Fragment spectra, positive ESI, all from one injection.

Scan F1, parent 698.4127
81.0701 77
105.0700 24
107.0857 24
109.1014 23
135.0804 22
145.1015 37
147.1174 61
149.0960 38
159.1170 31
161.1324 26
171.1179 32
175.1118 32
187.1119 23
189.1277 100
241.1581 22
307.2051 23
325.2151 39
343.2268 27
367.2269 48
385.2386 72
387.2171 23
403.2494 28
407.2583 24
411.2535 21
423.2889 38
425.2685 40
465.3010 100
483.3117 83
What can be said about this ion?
Ion C36H60NO12+, likely [M+NH4]+ of C36H56O12; structure open. Likely class: Steroids and steroid derivatives. Eluted at 179 s.
Peak formulas, by exact mass: 81.0701: C6H9+; 105.0700: C8H9+; 107.0857: C8H11+; 109.1014: C8H13+; 135.0804: C9H11O+; 145.1015: C11H13+; 147.1174: C11H15+; 149.0960: C10H13O+; 159.1170: C12H15+; 161.1324: C12H17+; 171.1179: C13H15+; 175.1118: C12H15O+; 187.1119: C13H15O+; 189.1277: C13H17O+; 241.1581: C17H21O+; 307.2051: C22H27O+; 325.2151: C22H29O2+; 343.2268: C22H31O3+; 367.2269: C24H31O3+; 385.2386: C24H33O4+; 387.2171: C23H31O5+; 403.2494: C24H35O5+
Chance of each structure for C36H56O12 [M+NH4]+: CC(=CC1CC(C)(O)C2C(CC3(C)C4C(O)C=C5C(CC(OC6OC(CO)C(O)C(O)C6O)C(O)C5(C)C)C4(C)C(=O)CC23C)O1)CO 7%; CC(C)(O)C=CC(O)C(C)(O)C1C(O)CC2(C)C3CC=C4C(CC(OC5OC(CO)C(O)C(O)C5O)C(=O)C4(C)C)C3(C)C(=O)CC12C (in silico) 6%; none of these 87%

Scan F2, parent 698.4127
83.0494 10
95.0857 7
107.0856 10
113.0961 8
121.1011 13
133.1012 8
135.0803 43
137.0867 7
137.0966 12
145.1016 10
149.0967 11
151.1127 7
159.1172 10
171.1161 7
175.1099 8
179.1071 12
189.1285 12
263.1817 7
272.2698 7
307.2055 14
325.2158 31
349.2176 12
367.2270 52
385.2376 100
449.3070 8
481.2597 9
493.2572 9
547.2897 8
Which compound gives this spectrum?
Ion C36H60NO12+, likely [M+NH4]+ of C36H56O12; structure open. Likely class: Steroids and steroid derivatives. Eluted at 161 s.
Peak formulas, by exact mass: 83.0494: C5H7O+; 95.0857: C7H11+; 107.0856: C8H11+; 113.0961: C7H13O+; 133.1012: C10H13+; 135.0803: C9H11O+; 137.0966: C9H13O+; 145.1016: C11H13+; 149.0967: C10H13O+; 151.1127: C10H15O+; 159.1172: C12H15+; 171.1161: C13H15+; 179.1071: C11H15O2+; 189.1285: C13H17O+; 307.2055: C22H27O+; 325.2158: C22H29O2+; 349.2176: C24H29O2+; 367.2270: C24H31O3+; 385.2376: C24H33O4+
Chance of each structure for C36H56O12 [M+NH4]+: CC(C)(O)C=CC(O)C(C)(O)C1C(O)CC2(C)C3CC=C4C(CC(OC5OC(CO)C(O)C(O)C5O)C(=O)C4(C)C)C3(C)C(=O)CC12C (in silico) 11%; none of these 89%

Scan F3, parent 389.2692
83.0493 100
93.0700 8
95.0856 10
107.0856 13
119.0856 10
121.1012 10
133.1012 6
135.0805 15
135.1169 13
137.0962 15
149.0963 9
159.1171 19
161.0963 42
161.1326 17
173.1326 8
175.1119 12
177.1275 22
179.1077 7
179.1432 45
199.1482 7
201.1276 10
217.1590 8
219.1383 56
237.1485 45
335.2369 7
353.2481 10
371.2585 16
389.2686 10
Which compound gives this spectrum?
Composition C24H37O4+; not identified further. Eluted at 180 s.
Peak formulas, by exact mass: 83.0493: C5H7O+; 93.0700: C7H9+; 95.0856: C7H11+; 107.0856: C8H11+; 119.0856: C9H11+; 133.1012: C10H13+; 135.0805: C9H11O+; 135.1169: C10H15+; 137.0962: C9H13O+; 149.0963: C10H13O+; 159.1171: C12H15+; 161.0963: C11H13O+; 161.1326: C12H17+; 173.1326: C13H17+; 175.1119: C12H15O+; 177.1275: C12H17O+; 179.1077: C11H15O2+; 179.1432: C12H19O+; 199.1482: C15H19+; 201.1276: C14H17O+; 217.1590: C15H21O+; 219.1383: C14H19O2+; 237.1485: C14H21O3+; 335.2369: C24H31O+ (3 H2O lost); 353.2481: C24H33O2+ (2 H2O lost); 371.2585: C24H35O3+ (H2O lost); 389.2686: C24H37O4+ precursor

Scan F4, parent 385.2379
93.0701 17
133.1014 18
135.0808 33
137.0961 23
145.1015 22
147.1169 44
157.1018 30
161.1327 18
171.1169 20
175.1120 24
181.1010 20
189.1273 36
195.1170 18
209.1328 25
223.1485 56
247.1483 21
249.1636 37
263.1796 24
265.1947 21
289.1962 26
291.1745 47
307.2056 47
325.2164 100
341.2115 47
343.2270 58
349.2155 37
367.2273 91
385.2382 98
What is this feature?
Composition C24H33O4+; not identified further. Likely class: Steroids and steroid derivatives. Eluted at 184 s.
Peak formulas, by exact mass: 93.0701: C7H9+; 133.1014: C10H13+; 135.0808: C9H11O+; 137.0961: C9H13O+; 145.1015: C11H13+; 147.1169: C11H15+; 157.1018: C12H13+; 161.1327: C12H17+; 171.1169: C13H15+; 175.1120: C12H15O+; 181.1010: C14H13+; 189.1273: C13H17O+; 195.1170: C15H15+; 209.1328: C16H17+; 223.1485: C17H19+; 249.1636: C19H21+; 263.1796: C20H23+; 265.1947: C20H25+; 289.1962: C22H25+ (C2H8O4 lost); 291.1745: C21H23O+ (C3H10O3 lost); 307.2056: C22H27O+ (C2H6O3 lost); 325.2164: C22H29O2+ (C2H4O2 lost); 341.2115: C22H29O3+ (C2H4O lost); 343.2270: C22H31O3+ (C2H2O lost); 349.2155: C24H29O2+ (2 H2O lost); 367.2273: C24H31O3+ (H2O lost); 385.2382: C24H33O4+ precursor

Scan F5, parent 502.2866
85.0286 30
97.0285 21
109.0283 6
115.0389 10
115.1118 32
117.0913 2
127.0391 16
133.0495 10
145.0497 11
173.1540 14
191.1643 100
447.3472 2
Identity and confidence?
Ion C21H44NO12+, likely [M+NH4]+ of C21H40O12; structure open. Eluted at 160 s.
Peak formulas, by exact mass: 85.0286: C4H5O2+; 97.0285: C5H5O2+; 109.0283: C6H5O2+; 115.0389: C5H7O3+; 115.1118: C7H15O+; 127.0391: C6H7O3+; 133.0495: C5H9O4+; 145.0497: C6H9O4+; 173.1540: C10H21O2+; 191.1643: C10H23O3+

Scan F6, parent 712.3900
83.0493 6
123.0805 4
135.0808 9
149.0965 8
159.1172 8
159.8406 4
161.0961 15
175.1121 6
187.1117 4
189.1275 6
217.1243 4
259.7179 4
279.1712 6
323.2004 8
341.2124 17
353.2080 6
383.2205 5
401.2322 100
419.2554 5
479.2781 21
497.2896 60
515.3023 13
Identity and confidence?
Ion C36H58NO13+, likely [M+NH4]+ of C36H54O13; structure open. Likely class: Steroids and steroid derivatives. Eluted at 170 s.
Peak formulas, by exact mass: 83.0493: C5H7O+; 123.0805: C8H11O+; 135.0808: C9H11O+; 149.0965: C10H13O+; 159.1172: C12H15+; 161.0961: C11H13O+; 175.1121: C12H15O+; 187.1117: C13H15O+; 189.1275: C13H17O+; 323.2004: C22H27O2+; 341.2124: C22H29O3+; 383.2205: C24H31O4+; 401.2322: C24H33O5+; 515.3023: C30H43O7+

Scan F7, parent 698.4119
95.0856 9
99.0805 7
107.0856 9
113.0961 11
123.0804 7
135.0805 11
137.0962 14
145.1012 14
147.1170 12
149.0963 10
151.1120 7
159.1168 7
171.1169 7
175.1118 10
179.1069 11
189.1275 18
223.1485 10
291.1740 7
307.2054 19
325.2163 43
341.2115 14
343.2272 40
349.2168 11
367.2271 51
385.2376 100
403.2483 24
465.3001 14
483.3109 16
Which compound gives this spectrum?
Ion C36H60NO12+, likely [M+NH4]+ of C36H56O12; structure open. Likely class: Steroids and steroid derivatives. Eluted at 184 s.
Peak formulas, by exact mass: 95.0856: C7H11+; 99.0805: C6H11O+; 107.0856: C8H11+; 113.0961: C7H13O+; 123.0804: C8H11O+; 135.0805: C9H11O+; 137.0962: C9H13O+; 145.1012: C11H13+; 147.1170: C11H15+; 149.0963: C10H13O+; 151.1120: C10H15O+; 159.1168: C12H15+; 171.1169: C13H15+; 175.1118: C12H15O+; 179.1069: C11H15O2+; 189.1275: C13H17O+; 223.1485: C17H19+; 291.1740: C21H23O+; 307.2054: C22H27O+; 325.2163: C22H29O2+; 341.2115: C22H29O3+; 343.2272: C22H31O3+; 349.2168: C24H29O2+; 367.2271: C24H31O3+; 385.2376: C24H33O4+; 403.2483: C24H35O5+
Chance of each structure for C36H56O12 [M+NH4]+: CC(C)(O)C=CC(O)C(C)(O)C1C(O)CC2(C)C3CC=C4C(CC(OC5OC(CO)C(O)C(O)C5O)C(=O)C4(C)C)C3(C)C(=O)CC12C (in silico) 11%; CC1(C)C(=O)C(OC2OC(CO)C(O)C(O)C2O)CC2C1=CCC1C2(C)C(=O)CC2(C)C(C3(C)OC(C(C)(C)O)CC3O)C(O)CC12C 6%; CC(=CC1CC(C)(O)C2C(CC3(C)C4C(O)C=C5C(CC(OC6OC(CO)C(O)C(O)C6O)C(O)C5(C)C)C4(C)C(=O)CC23C)O1)CO 4%; none of these 79%

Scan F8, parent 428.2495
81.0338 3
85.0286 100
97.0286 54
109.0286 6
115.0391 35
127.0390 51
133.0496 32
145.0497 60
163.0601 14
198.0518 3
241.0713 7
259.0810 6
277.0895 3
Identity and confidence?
Ion C18H38NO10+, likely [M+NH4]+ of C18H34O10; structure open. Likely class: Fatty Acyls. Eluted at 172 s.
Peak formulas, by exact mass: 85.0286: C4H5O2+; 97.0286: C5H5O2+; 109.0286: C6H5O2+; 115.0391: C5H7O3+; 127.0390: C6H7O3+; 133.0496: C5H9O4+; 145.0497: C6H9O4+; 163.0601: C6H11O5+

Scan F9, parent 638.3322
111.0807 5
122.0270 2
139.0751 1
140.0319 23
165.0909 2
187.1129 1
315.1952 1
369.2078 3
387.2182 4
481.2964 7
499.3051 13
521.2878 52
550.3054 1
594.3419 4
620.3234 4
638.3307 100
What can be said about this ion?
Best formula C35H42F3N5O3 as [M+H]+; not identified further. Eluted at 188 s.
Peak formulas, by exact mass: 111.0807: C7H11O+; 140.0319: C4H5F3NO+; 499.3051: C29H38F3N4+; 594.3419: C34H43F3N5O+ (CO2 lost); 620.3234: C35H41F3N5O2+ (H2O lost); 638.3307: C35H43F3N5O3+ precursor

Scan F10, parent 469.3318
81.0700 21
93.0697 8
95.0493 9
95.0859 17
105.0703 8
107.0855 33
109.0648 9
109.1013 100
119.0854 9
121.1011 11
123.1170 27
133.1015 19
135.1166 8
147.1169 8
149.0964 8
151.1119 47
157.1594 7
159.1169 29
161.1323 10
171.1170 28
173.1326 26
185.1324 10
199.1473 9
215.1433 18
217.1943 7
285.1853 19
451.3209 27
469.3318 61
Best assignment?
Composition C30H45O4+; not identified further. Likely class: Prenol lipids. Eluted at 171 s.
Peak formulas, by exact mass: 81.0700: C6H9+; 93.0697: C7H9+; 95.0493: C6H7O+; 95.0859: C7H11+; 105.0703: C8H9+; 107.0855: C8H11+; 109.0648: C7H9O+; 109.1013: C8H13+; 119.0854: C9H11+; 123.1170: C9H15+; 133.1015: C10H13+; 135.1166: C10H15+; 147.1169: C11H15+; 149.0964: C10H13O+; 151.1119: C10H15O+; 157.1594: C10H21O+; 159.1169: C12H15+; 161.1323: C12H17+; 171.1170: C13H15+; 173.1326: C13H17+; 185.1324: C14H17+; 215.1433: C15H19O+; 217.1943: C16H25+; 285.1853: C19H25O2+; 451.3209: C30H43O3+ (H2O lost); 469.3318: C30H45O4+ precursor

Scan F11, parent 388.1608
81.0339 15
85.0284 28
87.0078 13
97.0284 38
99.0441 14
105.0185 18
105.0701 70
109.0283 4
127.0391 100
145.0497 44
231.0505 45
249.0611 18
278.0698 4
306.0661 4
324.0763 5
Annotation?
Ion C17H26NO9+, likely [M+NH4]+ of C17H22O9; structure open. Eluted at 154 s.
Peak formulas, by exact mass: 81.0339: C5H5O+; 85.0284: C4H5O2+; 87.0078: C3H3O3+; 97.0284: C5H5O2+; 99.0441: C5H7O2+; 105.0185: C3H5O4+; 105.0701: C8H9+; 109.0283: C6H5O2+; 127.0391: C6H7O3+; 145.0497: C6H9O4+; 231.0505: C9H11O7+; 249.0611: C9H13O8+
Chance of each structure for C17H22O9 [M+NH4]+: CC(OC1OC(COC(=O)CC(=O)O)C(O)C(O)C1O)c1ccccc1 (in silico) 19%; O=C(O)CC(=O)OCC1OC(OCCc2ccccc2)C(O)C(O)C1O (in silico) 3%; none of these 78%

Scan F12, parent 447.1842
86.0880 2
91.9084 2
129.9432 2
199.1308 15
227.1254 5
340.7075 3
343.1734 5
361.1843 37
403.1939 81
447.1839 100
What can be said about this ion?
Ion C18H32NaO11+, likely [M+Na]+ of C18H32O11; structure open. Eluted at 161 s.
Peak formulas, by exact mass: 199.1308: C9H20NaO3+; 227.1254: C10H20NaO4+; 343.1734: C15H28NaO7+; 361.1843: C15H30NaO8+ (C3H2O3 lost); 403.1939: C17H32NaO9+ (CO2 lost); 447.1839: C18H32NaO11+ precursor

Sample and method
Sample origin: Cucumis melo
MS platform: Q Exactive
Time: 5 days
Treatment: uninoculated control
Material: root, start section
Study: bacterized roots
